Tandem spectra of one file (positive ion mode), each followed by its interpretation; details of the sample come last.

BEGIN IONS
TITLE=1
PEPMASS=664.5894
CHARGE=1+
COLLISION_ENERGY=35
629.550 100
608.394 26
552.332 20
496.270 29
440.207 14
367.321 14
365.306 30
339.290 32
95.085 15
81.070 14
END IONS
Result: C41H78NO5+; most likely C41H74O5 as [M+NH4]+. No structure assigned. Class: Glycerolipids. Estimated probability 0.95. Retention time: 554 s.
Peak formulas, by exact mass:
629.550 C41H73O4+
367.321 C23H43O3+
365.306 C23H41O3+
339.290 C21H39O3+
95.085 C7H11+
81.070 C6H9+

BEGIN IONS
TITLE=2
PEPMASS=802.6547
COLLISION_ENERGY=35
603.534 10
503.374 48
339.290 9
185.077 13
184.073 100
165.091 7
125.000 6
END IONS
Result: Unknown. Retention time: 554 s.

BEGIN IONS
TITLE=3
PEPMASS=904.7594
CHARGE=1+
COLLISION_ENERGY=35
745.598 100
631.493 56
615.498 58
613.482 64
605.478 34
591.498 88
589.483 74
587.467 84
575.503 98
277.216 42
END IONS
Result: The ion is C55H102NO8+. Class: Glycerolipids. Estimated probability 0.90. Retention time: 555 s.
Peak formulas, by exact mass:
745.598 C46H81O7+
631.493 C39H67O6+
615.498 C39H67O5+
605.478 C37H65O6+
591.498 C37H67O5+
589.483 C37H65O5+
587.467 C37H63O5+
575.503 C37H67O4+
277.216 C18H29O2+

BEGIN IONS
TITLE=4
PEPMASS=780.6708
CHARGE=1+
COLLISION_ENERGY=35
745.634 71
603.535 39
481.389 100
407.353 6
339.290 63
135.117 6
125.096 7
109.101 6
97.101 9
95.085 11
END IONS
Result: C47H90NO7+; most likely C47H86O7 as [M+NH4]+. No structure assigned. Class: Glycerolipids. Estimated probability 0.96. Retention time: 556 s.
Peak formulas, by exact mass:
745.634 C47H85O6+
603.535 C39H71O4+
481.389 C29H53O5+
407.353 C26H47O3+
339.290 C21H39O3+
135.117 C10H15+
125.096 C8H13O+
109.101 C8H13+
97.101 C7H13+
95.085 C7H11+

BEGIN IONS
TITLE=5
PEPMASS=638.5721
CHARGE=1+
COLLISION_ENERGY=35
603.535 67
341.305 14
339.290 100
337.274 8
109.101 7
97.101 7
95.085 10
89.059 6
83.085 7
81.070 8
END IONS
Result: Fragments are those of a diacylglycerol. Mass fits DG 18:1_18:1, C39H72O5, as [M+NH4]+. Retention time: 556 s.
Peak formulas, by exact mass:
603.535 C39H71O4+
341.305 C21H41O3+
339.290 C21H39O3+
337.274 C21H37O3+
109.101 C8H13+
97.101 C7H13+
95.085 C7H11+
83.085 C6H11+
81.070 C6H9+

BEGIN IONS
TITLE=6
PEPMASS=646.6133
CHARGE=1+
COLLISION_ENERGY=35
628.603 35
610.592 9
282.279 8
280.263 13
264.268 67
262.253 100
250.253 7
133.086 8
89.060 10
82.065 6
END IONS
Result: Lipid Cer 42:3;O2 (C42H79NO3, [M+H]+); chains and positions are not fixed. Estimated probability 0.98. Retention time: 558 s.
Peak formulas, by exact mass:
628.603 C42H78NO2+
610.592 C42H76NO+
282.279 C18H36NO+
280.263 C18H34NO+
264.268 C18H34N+
262.253 C18H32N+
250.253 C17H32N+
82.065 C5H8N+

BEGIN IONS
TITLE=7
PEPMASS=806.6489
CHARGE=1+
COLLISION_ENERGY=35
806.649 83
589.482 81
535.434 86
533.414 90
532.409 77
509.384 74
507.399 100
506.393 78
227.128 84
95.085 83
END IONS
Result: Lipid HexCer 40:1;O2 (C46H89NO8, [M+Na]+); chains and positions are not fixed. This ion alone may not settle the call. Estimated probability 0.91. Retention time: 559 s.
Peak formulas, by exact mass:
806.649 C46H89NNaO8+ (precursor)
589.482 C35H66NaO5+
533.414 C31H58NaO5+
509.384 C30H53O6+
507.399 C29H56NaO5+
227.128 C12H19O4+
95.085 C7H11+

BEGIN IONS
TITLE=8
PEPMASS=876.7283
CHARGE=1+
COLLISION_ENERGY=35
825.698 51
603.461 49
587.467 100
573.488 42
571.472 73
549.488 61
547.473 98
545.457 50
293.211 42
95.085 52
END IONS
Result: Ion formula probably C53H98NO8+. Retention time: 563 s.
Peak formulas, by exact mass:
603.461 C37H63O6+
587.467 C37H63O5+
573.488 C37H65O4+
571.472 C37H63O4+
549.488 C35H65O4+
547.473 C35H63O4+
545.457 C35H61O4+
293.211 C18H29O3+
95.085 C7H11+

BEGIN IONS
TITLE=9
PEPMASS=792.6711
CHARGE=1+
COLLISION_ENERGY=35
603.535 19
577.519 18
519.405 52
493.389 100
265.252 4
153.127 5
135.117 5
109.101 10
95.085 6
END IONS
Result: Ion formula probably C48H90NO7+. Retention time: 564 s.
Peak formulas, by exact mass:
603.535 C39H71O4+
577.519 C37H69O4+
519.405 C32H55O5+
493.389 C30H53O5+
265.252 C18H33O+
153.127 C10H17O+
135.117 C10H15+
109.101 C8H13+
95.085 C7H11+

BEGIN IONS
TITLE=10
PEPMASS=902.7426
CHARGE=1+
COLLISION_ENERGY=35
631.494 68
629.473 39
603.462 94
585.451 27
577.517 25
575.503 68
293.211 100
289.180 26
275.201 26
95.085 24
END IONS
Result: C55H100NO8+; most likely C55H96O8 as [M+NH4]+. No structure assigned. Class: Glycerolipids. Estimated probability 0.91. Retention time: 566 s.
Peak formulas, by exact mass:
631.494 C39H67O6+
603.462 C37H63O6+
585.451 C37H61O5+
577.517 C37H69O4+
575.503 C37H67O4+
293.211 C18H29O3+
289.180 C18H25O3+
275.201 C18H27O2+
95.085 C7H11+

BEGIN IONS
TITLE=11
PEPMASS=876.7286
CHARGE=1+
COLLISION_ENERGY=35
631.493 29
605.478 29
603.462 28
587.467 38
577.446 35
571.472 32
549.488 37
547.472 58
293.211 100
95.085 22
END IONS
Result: Ion formula probably C53H98NO8+. Retention time: 566 s.
Peak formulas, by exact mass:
631.493 C39H67O6+
605.478 C37H65O6+
603.462 C37H63O6+
587.467 C37H63O5+
577.446 C35H61O6+
571.472 C37H63O4+
549.488 C35H65O4+
547.472 C35H63O4+
293.211 C18H29O3+
95.085 C7H11+

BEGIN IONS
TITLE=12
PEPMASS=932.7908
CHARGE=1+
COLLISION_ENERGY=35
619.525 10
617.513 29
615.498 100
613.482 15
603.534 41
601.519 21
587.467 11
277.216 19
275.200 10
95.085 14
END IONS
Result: Ion formula probably C57H106NO8+. Retention time: 567 s.
Peak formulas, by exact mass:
617.513 C39H69O5+
615.498 C39H67O5+
603.534 C39H71O4+
601.519 C39H69O4+
587.467 C37H63O5+
277.216 C18H29O2+
275.200 C18H27O2+
95.085 C7H11+

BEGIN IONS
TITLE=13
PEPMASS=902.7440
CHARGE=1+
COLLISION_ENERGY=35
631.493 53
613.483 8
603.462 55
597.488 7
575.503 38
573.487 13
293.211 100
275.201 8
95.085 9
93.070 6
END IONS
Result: Tentative: TG 52:5;O2 (C55H96O8, [M+NH4]+). (triacylglycerol). Retention time: 569 s.
Peak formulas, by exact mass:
631.493 C39H67O6+
597.488 C39H65O4+
575.503 C37H67O4+
293.211 C18H29O3+
275.201 C18H27O2+

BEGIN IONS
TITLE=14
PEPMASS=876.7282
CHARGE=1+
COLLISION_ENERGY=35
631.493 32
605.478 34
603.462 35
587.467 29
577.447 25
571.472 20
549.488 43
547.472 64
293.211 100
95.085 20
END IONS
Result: Ion formula probably C53H98NO8+. Retention time: 570 s.
Peak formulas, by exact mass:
631.493 C39H67O6+
605.478 C37H65O6+
603.462 C37H63O6+
587.467 C37H63O5+
577.447 C35H61O6+
571.472 C37H63O4+
549.488 C35H65O4+
547.472 C35H63O4+
293.211 C18H29O3+
95.085 C7H11+

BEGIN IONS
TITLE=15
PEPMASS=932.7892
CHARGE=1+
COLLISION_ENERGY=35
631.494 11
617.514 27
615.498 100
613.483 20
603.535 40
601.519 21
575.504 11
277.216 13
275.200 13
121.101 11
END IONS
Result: Ion formula probably C57H106NO8+. Retention time: 570 s.
Peak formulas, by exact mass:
631.494 C39H67O6+
617.514 C39H69O5+
615.498 C39H67O5+
603.535 C39H71O4+
601.519 C39H69O4+
575.504 C37H67O4+
277.216 C18H29O2+
275.200 C18H27O2+
121.101 C9H13+

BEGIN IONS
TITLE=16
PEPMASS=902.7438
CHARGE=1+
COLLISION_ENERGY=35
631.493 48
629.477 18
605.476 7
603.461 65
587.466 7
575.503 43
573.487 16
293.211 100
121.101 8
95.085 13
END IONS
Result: Level 3: C55H96O8 | [M+NH4]+ | TG 52:5;O2 or isomer. Only the total of carbons and double bonds is known. (triacylglycerol). Retention time: 573 s.
Peak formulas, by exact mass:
631.493 C39H67O6+
629.477 C39H65O6+
575.503 C37H67O4+
573.487 C37H65O4+
293.211 C18H29O3+

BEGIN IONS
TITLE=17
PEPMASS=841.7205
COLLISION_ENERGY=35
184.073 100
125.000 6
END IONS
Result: Unknown. Retention time: 574 s.

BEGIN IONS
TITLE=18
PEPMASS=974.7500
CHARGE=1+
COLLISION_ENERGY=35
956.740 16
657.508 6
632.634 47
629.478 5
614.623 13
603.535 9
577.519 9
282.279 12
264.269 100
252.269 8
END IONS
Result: C54H104NO13+; most likely C54H103NO13 as [M+H]+. No structure assigned. Class: Sphingolipids. Estimated probability 0.98. Retention time: 574 s.
Peak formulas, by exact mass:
956.740 C54H102NO12+
632.634 C42H82NO2+
614.623 C42H80NO+
603.535 C39H71O4+
577.519 C37H69O4+
282.279 C18H36NO+
264.269 C18H34N+
252.269 C17H34N+

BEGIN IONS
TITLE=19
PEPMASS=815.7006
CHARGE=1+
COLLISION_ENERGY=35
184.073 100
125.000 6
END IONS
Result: Level 3: SM 42:1;O2 | C47H95N2O6P | [M+H]+. Retention time: 575 s.
Peak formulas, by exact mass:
184.073 C5H15NO4P+
125.000 C2H6O4P+

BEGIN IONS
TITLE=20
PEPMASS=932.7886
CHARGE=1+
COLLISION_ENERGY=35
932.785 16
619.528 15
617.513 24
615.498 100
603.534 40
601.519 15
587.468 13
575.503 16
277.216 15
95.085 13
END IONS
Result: Ion formula probably C57H106NO8+. Retention time: 575 s.
Peak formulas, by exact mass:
932.785 C57H106NO8+ (precursor)
619.528 C39H71O5+
617.513 C39H69O5+
615.498 C39H67O5+
603.534 C39H71O4+
601.519 C39H69O4+
587.468 C37H63O5+
575.503 C37H67O4+
277.216 C18H29O2+
95.085 C7H11+

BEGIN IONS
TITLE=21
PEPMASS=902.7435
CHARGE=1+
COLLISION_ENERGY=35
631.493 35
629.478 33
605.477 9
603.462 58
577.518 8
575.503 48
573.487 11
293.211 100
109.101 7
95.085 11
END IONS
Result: Level 3: C55H96O8 | [M+NH4]+ | TG 52:5;O2 or isomer. Compound class: triacylglycerol. Retention time: 579 s.
Peak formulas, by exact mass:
631.493 C39H67O6+
629.478 C39H65O6+
575.503 C37H67O4+
293.211 C18H29O3+

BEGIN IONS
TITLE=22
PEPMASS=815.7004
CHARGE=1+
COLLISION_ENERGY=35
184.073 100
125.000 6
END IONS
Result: C47H96N2O6P+; most likely C47H95N2O6P as [M+H]+. No structure assigned. Class: Sphingolipids. Estimated probability 0.91. Retention time: 581 s.
Peak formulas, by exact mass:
184.073 C5H15NO4P+
125.000 C2H6O4P+

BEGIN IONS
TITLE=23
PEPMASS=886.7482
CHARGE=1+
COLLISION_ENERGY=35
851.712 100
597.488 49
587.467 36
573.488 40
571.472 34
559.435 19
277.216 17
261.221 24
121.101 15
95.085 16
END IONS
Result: C55H100NO7+; most likely C55H96O7 as [M+NH4]+. No structure assigned. Class: Glycerolipids. Estimated probability 0.95. Retention time: 582 s.
Peak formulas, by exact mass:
851.712 C55H95O6+
597.488 C39H65O4+
587.467 C37H63O5+
573.488 C37H65O4+
571.472 C37H63O4+
559.435 C35H59O5+
277.216 C18H29O2+
261.221 C18H29O+
121.101 C9H13+
95.085 C7H11+

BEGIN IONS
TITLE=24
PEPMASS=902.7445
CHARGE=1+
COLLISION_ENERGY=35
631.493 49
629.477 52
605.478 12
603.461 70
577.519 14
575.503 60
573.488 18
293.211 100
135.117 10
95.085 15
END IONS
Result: C55H96O8, [M+NH4]+: TG 52:5;O2 or an isomer (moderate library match). Sum composition; the individual chains are not resolved. Class: triacylglycerol. Retention time: 582 s.
Peak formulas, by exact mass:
631.493 C39H67O6+
629.477 C39H65O6+
605.478 C37H65O6+
575.503 C37H67O4+
293.211 C18H29O3+

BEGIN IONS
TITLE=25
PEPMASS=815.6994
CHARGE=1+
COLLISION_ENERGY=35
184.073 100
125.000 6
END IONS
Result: C47H96N2O6P+; most likely C47H95N2O6P as [M+H]+. No structure assigned. Class: Sphingolipids. Estimated probability 0.92. Retention time: 583 s.
Peak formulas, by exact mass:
184.073 C5H15NO4P+
125.000 C2H6O4P+

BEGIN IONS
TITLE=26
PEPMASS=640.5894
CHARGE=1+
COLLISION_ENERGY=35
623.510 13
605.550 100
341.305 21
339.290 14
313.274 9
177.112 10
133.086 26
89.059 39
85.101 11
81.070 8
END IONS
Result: The ion is C39H78NO5+. Estimated probability 1.00. Retention time: 584 s.
Peak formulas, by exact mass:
605.550 C39H73O4+
341.305 C21H41O3+
339.290 C21H39O3+
313.274 C19H37O3+
85.101 C6H13+
81.070 C6H9+

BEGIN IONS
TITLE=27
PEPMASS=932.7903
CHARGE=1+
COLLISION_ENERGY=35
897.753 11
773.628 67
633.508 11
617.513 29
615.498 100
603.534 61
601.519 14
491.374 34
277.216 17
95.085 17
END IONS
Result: Ion formula probably C57H106NO8+. Retention time: 585 s.
Peak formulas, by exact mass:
897.753 C57H101O7+
773.628 C48H85O7+
633.508 C39H69O6+
617.513 C39H69O5+
615.498 C39H67O5+
603.534 C39H71O4+
601.519 C39H69O4+
491.374 C30H51O5+
277.216 C18H29O2+
95.085 C7H11+

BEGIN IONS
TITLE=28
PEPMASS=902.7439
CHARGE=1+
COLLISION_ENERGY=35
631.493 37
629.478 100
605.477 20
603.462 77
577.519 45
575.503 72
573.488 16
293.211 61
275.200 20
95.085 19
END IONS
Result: C55H100NO8+; most likely C55H96O8 as [M+NH4]+. No structure assigned. Class: Glycerolipids. Estimated probability 0.93. Retention time: 586 s.
Peak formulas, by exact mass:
631.493 C39H67O6+
629.478 C39H65O6+
605.477 C37H65O6+
603.462 C37H63O6+
577.519 C37H69O4+
575.503 C37H67O4+
573.488 C37H65O4+
293.211 C18H29O3+
275.200 C18H27O2+
95.085 C7H11+

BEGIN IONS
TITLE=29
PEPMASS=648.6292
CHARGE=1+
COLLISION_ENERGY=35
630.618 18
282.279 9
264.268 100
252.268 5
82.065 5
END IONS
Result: Cer 18:1;O2/24:1, C42H81NO3, [M+H]+; ceramide by its class-specific fragments. Retention time: 586 s.
Peak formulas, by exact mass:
630.618 C42H80NO2+
282.279 C18H36NO+
264.268 C18H34N+
252.268 C17H34N+
82.065 C5H8N+

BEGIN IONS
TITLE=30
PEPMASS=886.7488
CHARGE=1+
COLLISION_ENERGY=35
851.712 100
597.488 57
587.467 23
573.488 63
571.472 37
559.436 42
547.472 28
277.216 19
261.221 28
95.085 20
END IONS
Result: C55H100NO7+; most likely C55H96O7 as [M+NH4]+. No structure assigned. Class: Glycerolipids. Estimated probability 0.95. Retention time: 587 s.
Peak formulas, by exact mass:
851.712 C55H95O6+
597.488 C39H65O4+
587.467 C37H63O5+
573.488 C37H65O4+
571.472 C37H63O4+
559.436 C35H59O5+
547.472 C35H63O4+
277.216 C18H29O2+
261.221 C18H29O+
95.085 C7H11+

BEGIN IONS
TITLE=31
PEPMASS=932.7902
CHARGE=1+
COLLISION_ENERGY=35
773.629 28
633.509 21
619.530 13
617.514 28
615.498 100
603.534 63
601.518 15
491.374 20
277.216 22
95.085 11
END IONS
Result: Ion formula probably C57H106NO8+. Retention time: 588 s.
Peak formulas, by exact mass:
773.629 C48H85O7+
633.509 C39H69O6+
619.530 C39H71O5+
617.514 C39H69O5+
615.498 C39H67O5+
603.534 C39H71O4+
601.518 C39H69O4+
491.374 C30H51O5+
277.216 C18H29O2+
95.085 C7H11+

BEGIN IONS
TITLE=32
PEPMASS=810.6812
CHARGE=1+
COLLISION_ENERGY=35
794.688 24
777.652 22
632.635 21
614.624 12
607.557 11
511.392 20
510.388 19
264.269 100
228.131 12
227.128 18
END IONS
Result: HexCer 18:1;O2/24:1, C48H91NO8, [M+H]+; hexosylceramide by its class-specific fragments. Retention time: 588 s.
Peak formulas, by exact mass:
632.635 C42H82NO2+
614.624 C42H80NO+
264.269 C18H34N+
227.128 C12H19O4+

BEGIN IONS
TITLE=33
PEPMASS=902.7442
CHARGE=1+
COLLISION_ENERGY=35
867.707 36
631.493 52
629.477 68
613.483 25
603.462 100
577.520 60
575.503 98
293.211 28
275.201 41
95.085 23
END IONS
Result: C55H100NO8+; most likely C55H96O8 as [M+NH4]+. No structure assigned. Class: Glycerolipids. Estimated probability 0.92. Retention time: 589 s.
Peak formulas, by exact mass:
867.707 C55H95O7+
631.493 C39H67O6+
629.477 C39H65O6+
613.483 C39H65O5+
603.462 C37H63O6+
577.520 C37H69O4+
575.503 C37H67O4+
293.211 C18H29O3+
275.201 C18H27O2+
95.085 C7H11+

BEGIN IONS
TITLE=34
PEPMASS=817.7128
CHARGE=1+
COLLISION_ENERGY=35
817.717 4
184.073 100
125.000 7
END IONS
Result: sphingomyelin; SM 42:0;O2; C47H97N2O6P; [M+H]+. Retention time: 590 s.
Peak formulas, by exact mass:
817.717 C47H98N2O6P+ (precursor)
184.073 C5H15NO4P+
125.000 C2H6O4P+

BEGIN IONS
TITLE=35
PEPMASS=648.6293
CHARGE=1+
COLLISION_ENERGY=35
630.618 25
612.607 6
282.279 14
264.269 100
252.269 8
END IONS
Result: ceramide; Cer 18:1;O2/24:1; C42H81NO3; [M+H]+. Double-bond positions are not determined. Retention time: 590 s.
Peak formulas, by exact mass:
630.618 C42H80NO2+
612.607 C42H78NO+
282.279 C18H36NO+
264.269 C18H34N+
252.269 C17H34N+

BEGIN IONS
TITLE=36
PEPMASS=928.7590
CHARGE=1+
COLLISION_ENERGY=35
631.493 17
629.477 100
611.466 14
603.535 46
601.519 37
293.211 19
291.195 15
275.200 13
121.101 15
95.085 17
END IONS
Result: The ion is C55H103NNaO8+. This ion alone may not settle the call. Estimated probability 0.94. Retention time: 590 s.
Peak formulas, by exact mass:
629.477 C37H66NaO6+
611.466 C37H64NaO5+
603.535 C39H71O4+
601.519 C39H69O4+
293.211 C18H29O3+
291.195 C18H27O3+
275.200 C18H27O2+
121.101 C9H13+
95.085 C7H11+

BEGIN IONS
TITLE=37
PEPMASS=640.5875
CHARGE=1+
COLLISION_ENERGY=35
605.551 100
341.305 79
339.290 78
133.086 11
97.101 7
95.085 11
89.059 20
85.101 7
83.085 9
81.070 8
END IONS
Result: Level 3: DG 18:0_18:1 | C39H74O5 | [M+NH4]+. Retention time: 590 s.
Peak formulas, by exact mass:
605.551 C39H73O4+
341.305 C21H41O3+
339.290 C21H39O3+
97.101 C7H13+
95.085 C7H11+
85.101 C6H13+
83.085 C6H11+
81.070 C6H9+

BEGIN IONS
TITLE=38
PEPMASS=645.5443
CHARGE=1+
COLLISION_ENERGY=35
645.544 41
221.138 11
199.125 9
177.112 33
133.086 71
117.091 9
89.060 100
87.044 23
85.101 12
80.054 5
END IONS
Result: Ion formula probably C39H74NaO5+. Retention time: 590 s.
Peak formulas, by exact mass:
645.544 C39H74NaO5+ (precursor)
117.091 C6H13O2+
87.044 C4H7O2+
85.101 C6H13+

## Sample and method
Source: Homo sapiens
Mass spectrometer: Obitrap ID-X Tribrid
Sample: method: reversed-phase C18, positive ESI, lipidomics; material: tibial bone; time: 2-10 days (fresh, pre-placement); decomposition stage: Fresh; clinical group: deceased body donor
Project: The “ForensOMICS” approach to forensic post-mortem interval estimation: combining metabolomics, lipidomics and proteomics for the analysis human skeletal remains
